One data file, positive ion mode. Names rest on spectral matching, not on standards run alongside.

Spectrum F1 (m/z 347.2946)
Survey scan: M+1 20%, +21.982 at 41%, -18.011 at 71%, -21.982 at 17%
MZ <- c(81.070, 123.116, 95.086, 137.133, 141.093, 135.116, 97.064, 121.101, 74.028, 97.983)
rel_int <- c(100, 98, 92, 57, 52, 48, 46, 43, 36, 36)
label <- c("C6H9+", "C9H15+", "C7H11+", "C10H17+", NA, "C10H15+", "C6H9O+", "C9H13+", NA, NA)
Composition C23H39O2+; not identified further. (p = 0.95). Elutes at 244 s. Energy setting: 30.
Possible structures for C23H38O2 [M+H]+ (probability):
- CC(CC(=O)O)C1CCC2C3CCC4CCCCC4(C)C3CCC12C 5%
- COC(=O)C(CC=C(C)CCC=C(C)C)CC=C(C)CCC=C(C)C 5%
- CCC1(C(=O)OC)CCC2C3CCC4CCCCC4(C)C3CCC21C 3%
- not listed 87%

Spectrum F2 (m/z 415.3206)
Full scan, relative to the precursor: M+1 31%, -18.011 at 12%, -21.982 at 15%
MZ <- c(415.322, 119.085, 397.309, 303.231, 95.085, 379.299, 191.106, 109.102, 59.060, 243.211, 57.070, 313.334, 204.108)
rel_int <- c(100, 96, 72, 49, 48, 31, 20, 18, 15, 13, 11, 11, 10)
label <- c("C27H43O3+ precursor", "C9H11+", "C27H41O2+ loss of H2O", "C20H31O2+ loss of C7H12O", "C7H11+", "C27H39O+ loss of 2 H2O", "C12H15O2+", "C8H13+", NA, "C18H27+ loss of C9H16O3", "C4H9+", NA, NA)
Composition C27H43O3+; not identified further. Class: Steroids and steroid derivatives. (p = 0.99). Elutes at 230 s. Energy setting: 30.

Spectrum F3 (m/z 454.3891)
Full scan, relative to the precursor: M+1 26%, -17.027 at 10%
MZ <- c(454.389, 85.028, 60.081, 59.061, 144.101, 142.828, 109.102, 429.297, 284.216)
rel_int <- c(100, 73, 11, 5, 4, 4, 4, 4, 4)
label <- c("C27H52NO4+ precursor", "C4H5O2+", "C3H10N+", NA, "C7H14NO2+", NA, "C8H13+", NA, NA)
Composition C27H52NO4+; not identified further. Class: Fatty Acyls. (p = 1.00). Elutes at 234 s. Energy setting: 30.

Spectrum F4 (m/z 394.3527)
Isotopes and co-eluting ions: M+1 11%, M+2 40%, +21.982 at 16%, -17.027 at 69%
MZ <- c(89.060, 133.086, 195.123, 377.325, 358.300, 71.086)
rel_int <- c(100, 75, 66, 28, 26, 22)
label <- c(NA, NA, "C8H19O5+ loss of C13H29N", "C21H45O5+ loss of NH3", NA, "C5H11+")
Likely formula C21H44O5 ([M+NH4]+, ion C21H48NO5+). Class: Organooxygen compounds. (p = 0.94). Elutes at 232 s. Energy setting: 30.
Possible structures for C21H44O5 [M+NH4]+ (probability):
- 2-[2-[2-(2-tridecoxyethoxy)ethoxy]ethoxy]ethanol, CCCCCCCCCCCCCOCCOCCOCCOCCO 30%
- 2-[2-[2-[2-(11-methyldodecoxy)ethoxy]ethoxy]ethoxy]ethanol, CC(C)CCCCCCCCCCOCCOCCOCCOCCO 5%
- not listed 65%

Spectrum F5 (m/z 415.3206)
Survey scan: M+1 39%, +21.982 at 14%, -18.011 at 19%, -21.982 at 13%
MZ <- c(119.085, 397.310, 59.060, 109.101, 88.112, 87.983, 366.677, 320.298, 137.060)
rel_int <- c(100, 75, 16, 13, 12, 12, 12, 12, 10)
label <- c("C9H11+", "C27H41O2+ loss of H2O", NA, "C8H13+", NA, NA, NA, NA, "C8H9O2+")
Composition C27H43O3+; not identified further. (p = 0.98). Elutes at 257 s. Energy setting: 30.

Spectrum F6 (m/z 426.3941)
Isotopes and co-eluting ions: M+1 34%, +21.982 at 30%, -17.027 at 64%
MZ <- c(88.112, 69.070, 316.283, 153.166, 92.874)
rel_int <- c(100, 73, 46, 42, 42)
label <- c("C5H14N+", "C5H9+", NA, NA, NA)
Composition C26H52NO3+; not identified further. (p = 0.91). Elutes at 224 s. Energy setting: 30.

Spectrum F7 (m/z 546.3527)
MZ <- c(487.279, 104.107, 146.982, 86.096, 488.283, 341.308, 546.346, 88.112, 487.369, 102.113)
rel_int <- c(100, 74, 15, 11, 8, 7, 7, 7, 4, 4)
label <- c("C23H45NaO7P+ loss of C3H9N", "C5H14NO+", "C2H5NaO4P+", "C5H12N+", NA, NA, "C26H54NNaO7P+ precursor", NA, NA, NA)
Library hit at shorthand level: LPC 18:0 | C26H54NO7P | [M+Na]+. Belongs to lysophosphatidylcholine. Elutes at 240 s. Energy setting: 30.

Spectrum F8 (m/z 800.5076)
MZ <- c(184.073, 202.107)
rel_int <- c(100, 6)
label <- c("C5H15NO4P+", "C9H16NO4+")
Composition C42H75NO11P+; not identified further. (p = 0.94). Elutes at 242 s. Energy setting: 30.

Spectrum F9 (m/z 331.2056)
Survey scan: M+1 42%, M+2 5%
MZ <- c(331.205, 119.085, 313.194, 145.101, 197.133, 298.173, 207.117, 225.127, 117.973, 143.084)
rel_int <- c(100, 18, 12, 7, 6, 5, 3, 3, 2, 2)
label <- c("C24H27O+ precursor", "C9H11+", "C24H25+ loss of H2O", "C11H13+ loss of C13H14O", "C15H17+ loss of C9H10O", NA, "C16H15+ loss of C8H12O", "C16H17O+ loss of C8H10", NA, NA)
Composition C24H27O+; not identified further. Class: Benzene and substituted derivatives. (p = 0.98). Elutes at 243 s. Energy setting: 30.

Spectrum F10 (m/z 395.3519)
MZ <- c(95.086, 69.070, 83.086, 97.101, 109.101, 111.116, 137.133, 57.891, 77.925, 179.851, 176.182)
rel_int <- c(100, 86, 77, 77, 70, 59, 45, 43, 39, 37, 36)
label <- c("C7H11+", "C5H9+", "C6H11+", "C7H13+", "C8H13+", "C8H15+", "C10H17+", NA, NA, NA, NA)
Composition C25H47O3+; not identified further. (p = 0.97). Elutes at 257 s. Energy setting: 30.

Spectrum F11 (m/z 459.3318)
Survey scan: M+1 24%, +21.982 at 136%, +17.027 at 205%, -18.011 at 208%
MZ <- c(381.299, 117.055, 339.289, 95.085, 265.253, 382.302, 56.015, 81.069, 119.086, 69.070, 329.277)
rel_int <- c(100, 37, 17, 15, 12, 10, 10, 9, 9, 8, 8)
label <- c("C23H41O4+ loss of C2H6O3", "C5H9O3+", "C21H39O3+ loss of C4H8O4", "C7H11+", NA, NA, NA, "C6H9+", "C9H11+", "C5H9+", NA)
Likely formula C25H46O7 ([M+H]+, ion C25H47O7+). (p = 0.96). Elutes at 222 s. Energy setting: 30.
Possible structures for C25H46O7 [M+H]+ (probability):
- CCCCCCCCCCCCCCCC(CC(=O)OC(CO)COC(C)=O)OC(C)=O 9%
- not listed 91%

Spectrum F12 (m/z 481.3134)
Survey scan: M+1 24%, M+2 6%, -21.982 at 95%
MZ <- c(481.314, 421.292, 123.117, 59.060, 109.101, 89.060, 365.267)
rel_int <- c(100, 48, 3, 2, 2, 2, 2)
label <- c("C25H46NaO7+ precursor", "C23H42NaO5+ loss of C2H4O2", "C9H15+", NA, "C8H13+", NA, "C20H38NaO4+ loss of C5H8O3")
Likely formula C25H46O7 ([M+Na]+, ion C25H46NaO7+). (p = 0.98). Elutes at 225 s. Energy setting: 30.

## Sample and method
Sample origin: Caenorhabditis elegans
Instrument: Thermo Orbitrap ID-X Tribrid
Study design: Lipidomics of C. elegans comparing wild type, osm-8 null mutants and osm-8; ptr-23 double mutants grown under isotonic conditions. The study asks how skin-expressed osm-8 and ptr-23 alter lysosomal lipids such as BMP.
Method: positive mode lipidomics, C18
Time: day 1 adult
Medium: NGM plates with OP50, 51 mM NaCl
Material: whole worms (day 1 adults)
Genotype: wild type
Study: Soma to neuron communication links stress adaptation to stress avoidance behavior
